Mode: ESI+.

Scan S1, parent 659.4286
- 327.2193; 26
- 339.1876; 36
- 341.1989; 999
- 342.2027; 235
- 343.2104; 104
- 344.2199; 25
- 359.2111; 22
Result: Putatively 11,12-epoxy-3,7-cembratrien-2,4-olide (C20H30O3, [2M+Na]+): CC1=CCCC2=CC(OC2=O)C(C(C)C)CCC2(C)OC2CC1. Retention 319 s.

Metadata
Species: Lobophytum sp.
MS platform: maXis
Study design: Extracts of soft corals of the genus Lobophytum collected at Sabang Island were profiled by LC-MS/MS for diterpenes (cembranoids) and analysed by molecular networking.
Run details: material: soft coral extract
Study: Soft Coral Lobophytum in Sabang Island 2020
